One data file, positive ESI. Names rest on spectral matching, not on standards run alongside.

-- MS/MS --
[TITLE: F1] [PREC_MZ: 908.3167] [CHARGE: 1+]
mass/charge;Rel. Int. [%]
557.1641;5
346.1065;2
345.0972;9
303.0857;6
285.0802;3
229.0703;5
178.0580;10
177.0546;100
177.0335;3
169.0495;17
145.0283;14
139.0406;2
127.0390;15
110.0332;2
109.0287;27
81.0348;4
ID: C42H54NO21+; most likely C42H50O21 as [M+NH4]+. No structure assigned. Class: Carboxylic acids and derivatives. Confidence 0.91. RT = 251 s.
Peaks:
- 109.0287 = C6H5O2+
- 127.0390 = C6H7O3+
- 145.0283 = C9H5O2+
- 169.0495 = C8H9O4+
- 177.0546 = C10H9O3+
- 229.0703 = C10H13O6+
- 303.0857 = C16H15O6+
- 345.0972 = C18H17O7+
- 557.1641 = C28H29O12+

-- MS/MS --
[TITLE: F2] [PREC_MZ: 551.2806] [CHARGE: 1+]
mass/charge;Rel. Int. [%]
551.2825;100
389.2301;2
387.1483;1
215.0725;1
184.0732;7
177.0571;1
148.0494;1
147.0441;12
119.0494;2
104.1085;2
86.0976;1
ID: No confident match or formula. RT = 251 s

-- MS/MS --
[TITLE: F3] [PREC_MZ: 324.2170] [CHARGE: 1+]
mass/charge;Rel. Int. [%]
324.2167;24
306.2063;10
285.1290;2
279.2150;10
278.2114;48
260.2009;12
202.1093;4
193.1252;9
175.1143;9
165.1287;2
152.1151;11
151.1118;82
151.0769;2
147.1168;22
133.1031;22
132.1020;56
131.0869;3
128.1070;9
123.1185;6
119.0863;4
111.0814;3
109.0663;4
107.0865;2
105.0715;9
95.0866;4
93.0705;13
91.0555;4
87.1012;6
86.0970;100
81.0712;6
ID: [M+H]+ of JA-L-Ile (C18H29NO4); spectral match. CCC=CCC1C(=O)CCC1CC(=O)NC(C(=O)O)C(C)CC Regioisomers cannot be ruled out by MS2. Class: Organic acids and derivatives / Carboxylic acids and derivatives. RT = 252 s.
Peaks:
- 86.0970 = C5H12N+
- 93.0705 = C7H9+
- 95.0866 = C7H11+
- 107.0865 = C8H11+
- 119.0863 = C9H11+
- 128.1070 = C7H14NO+
- 132.1020 = C6H14NO2+
- 147.1168 = C11H15+
- 151.1118 = C10H15O+
- 165.1287 = C11H17O+
- 260.2009 = C17H26NO+ (loss of CH2O2 + H2O)
- 278.2114 = C17H28NO2+ (loss of CH2O2)
- 306.2063 = C18H28NO3+ (loss of H2O)
- 324.2167 = precursor

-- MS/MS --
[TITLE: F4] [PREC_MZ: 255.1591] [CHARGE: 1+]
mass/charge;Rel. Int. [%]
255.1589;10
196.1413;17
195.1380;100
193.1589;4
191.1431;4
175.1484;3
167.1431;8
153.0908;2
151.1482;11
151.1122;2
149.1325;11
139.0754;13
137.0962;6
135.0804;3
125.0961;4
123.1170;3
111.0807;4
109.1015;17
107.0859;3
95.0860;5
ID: The ion is C14H23O4+. Confidence 0.99. RT = 252 s.
Peaks:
- 95.0860 = C7H11+
- 109.1015 = C8H13+
- 125.0961 = C8H13O+
- 137.0962 = C9H13O+
- 139.0754 = C8H11O2+
- 149.1325 = C11H17+
- 151.1482 = C11H19+
- 167.1431 = C11H19O+ (loss of C3H4O3)
- 195.1380 = C12H19O2+ (loss of C2H4O2)
- 255.1589 = precursor

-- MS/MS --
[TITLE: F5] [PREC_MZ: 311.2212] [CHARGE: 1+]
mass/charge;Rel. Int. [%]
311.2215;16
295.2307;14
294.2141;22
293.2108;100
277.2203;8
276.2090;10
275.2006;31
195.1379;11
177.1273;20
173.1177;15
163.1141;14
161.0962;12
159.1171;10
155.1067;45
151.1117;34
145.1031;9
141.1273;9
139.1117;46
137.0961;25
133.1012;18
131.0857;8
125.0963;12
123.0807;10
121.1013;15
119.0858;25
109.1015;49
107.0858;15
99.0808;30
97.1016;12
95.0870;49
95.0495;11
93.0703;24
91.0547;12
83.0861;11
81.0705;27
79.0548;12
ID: The ion is C18H31O4+. Confidence 1.00. RT = 253 s.
Peaks:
- 79.0548 = C6H7+
- 81.0705 = C6H9+
- 83.0861 = C6H11+
- 91.0547 = C7H7+
- 93.0703 = C7H9+
- 95.0495 = C6H7O+
- 97.1016 = C7H13+
- 99.0808 = C6H11O+
- 107.0858 = C8H11+
- 109.1015 = C8H13+
- 119.0858 = C9H11+
- 121.1013 = C9H13+
- 123.0807 = C8H11O+
- 125.0963 = C8H13O+
- 131.0857 = C10H11+
- 133.1012 = C10H13+
- 137.0961 = C9H13O+
- 139.1117 = C9H15O+
- 141.1273 = C9H17O+
- 151.1117 = C10H15O+
- 155.1067 = C9H15O2+
- 159.1171 = C12H15+
- 161.0962 = C11H13O+
- 173.1177 = C9H17O3+
- 177.1273 = C12H17O+
- 195.1379 = C12H19O2+
- 275.2006 = C18H27O2+ (loss of 2 H2O)
- 276.2090 = C18H28O2+•
- 293.2108 = C18H29O3+ (loss of H2O)
- 311.2215 = precursor

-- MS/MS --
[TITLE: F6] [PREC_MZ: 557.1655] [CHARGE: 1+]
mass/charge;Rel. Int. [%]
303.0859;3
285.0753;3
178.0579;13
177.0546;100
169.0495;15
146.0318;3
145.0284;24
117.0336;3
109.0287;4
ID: The ion is C28H29O12+. Class: Cinnamic acids and derivatives. Confidence 0.91. RT = 254 s.
Peaks:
- 145.0284 = C9H5O2+
- 169.0495 = C8H9O4+
- 177.0546 = C10H9O3+

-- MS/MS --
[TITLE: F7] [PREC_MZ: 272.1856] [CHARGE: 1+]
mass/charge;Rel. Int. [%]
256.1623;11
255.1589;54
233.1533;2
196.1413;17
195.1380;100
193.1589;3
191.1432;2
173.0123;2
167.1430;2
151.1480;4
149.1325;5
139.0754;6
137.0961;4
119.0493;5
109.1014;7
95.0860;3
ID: C14H26NO4+; most likely C14H22O4 as [M+NH4]+. No structure assigned. Confidence 0.99. RT = 254 s.
Peaks:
- 109.1014 = C8H13+
- 119.0493 = C8H7O+
- 139.0754 = C8H11O2+
- 149.1325 = C11H17+
- 151.1480 = C11H19+
- 195.1380 = C12H19O2+ (loss of C2H7NO2)
- 255.1589 = C14H23O4+ (loss of NH3)
Chance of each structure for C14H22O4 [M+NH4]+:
- CCC1(C(C)C)OC(=O)C(=C(C)OC(C)=O)C1C (0.17)
- CC(C)(C)CC(C)(C)C1=CC(=O)OC1CC(=O)O (0.06)
- CCC1(CC)OC(=O)C(=C(C)OC(C)=O)C1(C)C (0.05)
- something else (0.72)

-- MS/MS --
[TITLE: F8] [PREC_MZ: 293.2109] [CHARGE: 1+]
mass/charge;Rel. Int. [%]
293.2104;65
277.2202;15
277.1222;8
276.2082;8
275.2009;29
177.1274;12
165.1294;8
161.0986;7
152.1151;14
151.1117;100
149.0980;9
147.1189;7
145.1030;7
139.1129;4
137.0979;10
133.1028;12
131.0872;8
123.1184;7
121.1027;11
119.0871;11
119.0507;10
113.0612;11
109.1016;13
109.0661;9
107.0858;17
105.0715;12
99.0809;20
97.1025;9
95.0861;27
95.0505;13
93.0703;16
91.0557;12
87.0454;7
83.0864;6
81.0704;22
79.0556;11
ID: The ion is C18H29O3+. Confidence 1.00. RT = 256 s.
Peaks:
- 81.0704 = C6H9+
- 83.0864 = C6H11+
- 93.0703 = C7H9+
- 95.0861 = C7H11+
- 99.0809 = C6H11O+
- 107.0858 = C8H11+
- 109.1016 = C8H13+
- 139.1129 = C9H15O+
- 151.1117 = C10H15O+
- 177.1274 = C12H17O+
- 275.2009 = C18H27O2+ (loss of H2O)
- 293.2104 = precursor
Chance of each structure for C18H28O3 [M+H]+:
- CCCCCc1ccc(C=CCCCCCCC(=O)O)o1 (in silico) (0.12)
- something else (0.88)

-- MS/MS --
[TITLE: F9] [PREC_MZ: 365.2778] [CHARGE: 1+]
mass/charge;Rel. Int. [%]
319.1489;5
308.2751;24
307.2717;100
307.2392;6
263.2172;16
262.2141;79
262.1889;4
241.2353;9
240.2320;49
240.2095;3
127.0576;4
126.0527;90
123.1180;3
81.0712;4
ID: No annotation. RT = 258 s

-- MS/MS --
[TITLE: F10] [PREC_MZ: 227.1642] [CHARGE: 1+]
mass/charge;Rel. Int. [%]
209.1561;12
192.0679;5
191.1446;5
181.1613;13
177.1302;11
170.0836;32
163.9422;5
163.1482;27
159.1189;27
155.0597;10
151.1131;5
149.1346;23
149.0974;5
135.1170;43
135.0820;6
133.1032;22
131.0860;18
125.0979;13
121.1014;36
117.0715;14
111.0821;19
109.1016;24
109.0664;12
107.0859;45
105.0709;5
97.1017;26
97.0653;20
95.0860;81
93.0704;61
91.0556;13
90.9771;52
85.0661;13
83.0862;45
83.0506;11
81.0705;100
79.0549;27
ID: The ion is C13H23O3+. Confidence 1.00. RT = 259 s.
Peaks:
- 79.0549 = C6H7+
- 81.0705 = C6H9+
- 83.0862 = C6H11+
- 93.0704 = C7H9+
- 95.0860 = C7H11+
- 97.0653 = C6H9O+
- 97.1017 = C7H13+
- 105.0709 = C8H9+
- 107.0859 = C8H11+
- 109.1016 = C8H13+
- 121.1014 = C9H13+
- 131.0860 = C10H11+ (loss of C3H12O3)
- 135.1170 = C10H15+ (loss of C3H8O3)
- 149.0974 = C10H13O+ (loss of C3H10O2)
- 163.1482 = C12H19+ (loss of CH2O2 + H2O)

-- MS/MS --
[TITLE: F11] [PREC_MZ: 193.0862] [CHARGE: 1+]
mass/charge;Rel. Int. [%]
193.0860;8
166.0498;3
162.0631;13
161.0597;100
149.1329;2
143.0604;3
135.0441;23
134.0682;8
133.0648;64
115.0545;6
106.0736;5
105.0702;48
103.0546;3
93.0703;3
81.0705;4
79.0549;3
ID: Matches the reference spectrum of Sinapyl alcohol. Formula C11H14O4, ion [M+H-H2O]+, structure COc1cc(C=CCO)cc(OC)c1O. (Benzenoids / Phenols). RT = 260 s.
Peaks:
- 79.0549 = C6H7+
- 81.0705 = C6H9+
- 93.0703 = C7H9+
- 103.0546 = C8H7+ (loss of C3H6O3)
- 105.0702 = C8H9+ (loss of C3H4O3)
- 115.0545 = C9H7+ (loss of C2H6O3)
- 133.0648 = C9H9O+ (loss of C2H4O2)
- 135.0441 = C8H7O2+ (loss of C3H6O)
- 161.0597 = C10H9O2+ (loss of CH4O)
- 193.0860 = precursor

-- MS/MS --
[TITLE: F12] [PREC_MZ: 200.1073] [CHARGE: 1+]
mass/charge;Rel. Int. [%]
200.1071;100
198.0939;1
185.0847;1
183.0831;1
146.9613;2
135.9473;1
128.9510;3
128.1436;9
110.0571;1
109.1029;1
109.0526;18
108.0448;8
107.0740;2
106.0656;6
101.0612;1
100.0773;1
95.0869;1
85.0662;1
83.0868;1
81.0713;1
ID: C13H14NO+; most likely C13H13NO as [M+H]+. No structure assigned. Class: Benzene and substituted derivatives. Confidence 0.93. RT = 262 s.
Peaks:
- 106.0656 = C7H8N+ (loss of C6H6O)
- 108.0448 = C6H6NO+ (loss of C7H8)
- 109.0526 = C6H7NO+•
- 200.1071 = precursor

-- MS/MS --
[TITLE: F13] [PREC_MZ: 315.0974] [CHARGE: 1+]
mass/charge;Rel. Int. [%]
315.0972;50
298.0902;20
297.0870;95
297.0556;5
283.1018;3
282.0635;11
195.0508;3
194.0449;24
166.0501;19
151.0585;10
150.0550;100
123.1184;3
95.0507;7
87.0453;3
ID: Not annotated. RT = 263 s

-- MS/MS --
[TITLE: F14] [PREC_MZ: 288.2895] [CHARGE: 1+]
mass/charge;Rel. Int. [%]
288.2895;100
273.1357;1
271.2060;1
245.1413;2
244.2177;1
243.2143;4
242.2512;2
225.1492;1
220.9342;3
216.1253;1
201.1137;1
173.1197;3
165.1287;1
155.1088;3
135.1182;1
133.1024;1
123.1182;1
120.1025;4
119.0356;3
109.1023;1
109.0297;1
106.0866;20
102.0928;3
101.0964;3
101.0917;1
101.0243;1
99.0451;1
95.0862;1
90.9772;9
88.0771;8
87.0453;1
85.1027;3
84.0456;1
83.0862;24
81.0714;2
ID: The ion is C17H38NO2+. Confidence 0.97. RT = 267 s.
Peaks:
- 83.0862 = C6H11+
- 95.0862 = C7H11+
- 101.0964 = C6H13O+
- 288.2895 = precursor

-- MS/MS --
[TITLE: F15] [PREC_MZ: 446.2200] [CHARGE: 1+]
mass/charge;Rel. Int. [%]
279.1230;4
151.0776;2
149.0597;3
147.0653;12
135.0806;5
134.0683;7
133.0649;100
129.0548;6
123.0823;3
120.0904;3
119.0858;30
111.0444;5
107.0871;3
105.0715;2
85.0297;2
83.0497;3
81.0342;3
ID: Formula C24H28O7 ([M+NH4]+), rings plus double bonds: 11. No structure assigned. RT = 267 s.
Peaks:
- 111.0444 = C6H7O2+
- 119.0858 = C9H11+
- 129.0548 = C6H9O3+
- 133.0649 = C9H9O+
- 135.0806 = C9H11O+
- 147.0653 = C6H11O4+

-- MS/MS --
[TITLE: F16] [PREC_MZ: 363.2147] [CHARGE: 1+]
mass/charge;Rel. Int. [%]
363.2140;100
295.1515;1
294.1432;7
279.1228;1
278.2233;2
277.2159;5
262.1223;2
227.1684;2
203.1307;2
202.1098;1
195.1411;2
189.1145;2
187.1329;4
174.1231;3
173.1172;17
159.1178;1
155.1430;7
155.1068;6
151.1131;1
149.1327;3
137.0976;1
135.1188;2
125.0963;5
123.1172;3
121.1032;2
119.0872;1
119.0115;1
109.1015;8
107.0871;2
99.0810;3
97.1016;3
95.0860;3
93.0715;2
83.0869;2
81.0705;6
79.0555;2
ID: The ion is C19H32NaO5+. This ion alone may not settle the call. Confidence 0.96. RT = 268 s.
Peaks:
- 81.0705 = C6H9+
- 95.0860 = C7H11+
- 97.1016 = C7H13+
- 99.0810 = C6H11O+
- 109.1015 = C8H13+
- 119.0115 = C5H4NaO2+
- 123.1172 = C9H15+
- 125.0963 = C8H13O+
- 149.1327 = C11H17+
- 155.1068 = C9H15O2+
- 155.1430 = C10H19O+
- 159.1178 = C12H15+
- 173.1172 = C9H17O3+
- 187.1329 = C10H19O3+
- 277.2159 = C18H29O2+ (loss of CH3NaO3)
- 295.1515 = C14H24NaO5+ (loss of C5H8)
- 363.2140 = precursor

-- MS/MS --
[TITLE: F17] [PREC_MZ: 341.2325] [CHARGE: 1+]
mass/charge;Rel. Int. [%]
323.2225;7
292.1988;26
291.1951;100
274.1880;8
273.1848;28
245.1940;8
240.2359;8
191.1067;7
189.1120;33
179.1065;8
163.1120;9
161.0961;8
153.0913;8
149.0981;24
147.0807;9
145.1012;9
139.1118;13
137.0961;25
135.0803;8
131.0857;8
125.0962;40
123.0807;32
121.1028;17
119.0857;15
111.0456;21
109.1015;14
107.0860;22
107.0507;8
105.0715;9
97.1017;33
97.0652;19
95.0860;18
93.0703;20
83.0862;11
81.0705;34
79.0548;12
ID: The ion is C19H33O5+. Confidence 0.99. RT = 268 s.
Peaks:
- 79.0548 = C6H7+
- 81.0705 = C6H9+
- 83.0862 = C6H11+
- 93.0703 = C7H9+
- 95.0860 = C7H11+
- 97.0652 = C6H9O+
- 97.1017 = C7H13+
- 107.0860 = C8H11+
- 109.1015 = C8H13+
- 119.0857 = C9H11+
- 123.0807 = C8H11O+
- 125.0962 = C8H13O+
- 131.0857 = C10H11+
- 135.0803 = C9H11O+
- 137.0961 = C9H13O+
- 139.1118 = C9H15O+
- 145.1012 = C11H13+
- 147.0807 = C10H11O+
- 153.0913 = C9H13O2+
- 161.0961 = C11H13O+
- 163.1120 = C11H15O+
- 179.1065 = C11H15O2+
- 189.1120 = C9H17O4+
- 273.1848 = C18H25O2+ (loss of CH8O3)
- 291.1951 = C18H27O3+ (loss of CH6O2)
- 323.2225 = C19H31O4+ (loss of H2O)

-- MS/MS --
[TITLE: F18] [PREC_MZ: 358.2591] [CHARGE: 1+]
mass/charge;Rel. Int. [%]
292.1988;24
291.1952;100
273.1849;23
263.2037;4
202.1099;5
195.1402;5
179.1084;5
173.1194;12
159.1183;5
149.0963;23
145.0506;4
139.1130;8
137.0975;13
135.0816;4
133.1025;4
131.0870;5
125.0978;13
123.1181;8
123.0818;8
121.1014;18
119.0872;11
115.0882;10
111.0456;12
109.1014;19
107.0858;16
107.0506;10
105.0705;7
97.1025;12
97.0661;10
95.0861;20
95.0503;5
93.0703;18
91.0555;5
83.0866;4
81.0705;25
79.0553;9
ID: C19H36NO5+; most likely C19H32O5 as [M+NH4]+. No structure assigned. Confidence 0.98. RT = 270 s.
Peaks:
- 79.0553 = C6H7+
- 81.0705 = C6H9+
- 83.0866 = C6H11+
- 93.0703 = C7H9+
- 95.0503 = C6H7O+
- 95.0861 = C7H11+
- 105.0705 = C8H9+
- 107.0858 = C8H11+
- 109.1014 = C8H13+
- 121.1014 = C9H13+
- 123.1181 = C9H15+
- 135.0816 = C9H11O+
- 139.1130 = C9H15O+
- 145.0506 = C6H9O4+
- 149.0963 = C10H13O+
- 173.1194 = C12H15N+•
- 273.1849 = C18H25O2+ (loss of CH11NO3)
- 291.1952 = C18H27O3+ (loss of CH9NO2)

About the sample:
Organism or sample type: Zea mays
MS platform: Q-Exactive
Health: infected
Method: Q-Exactive LC-MS/MS
Dataset: 3D-Maize I
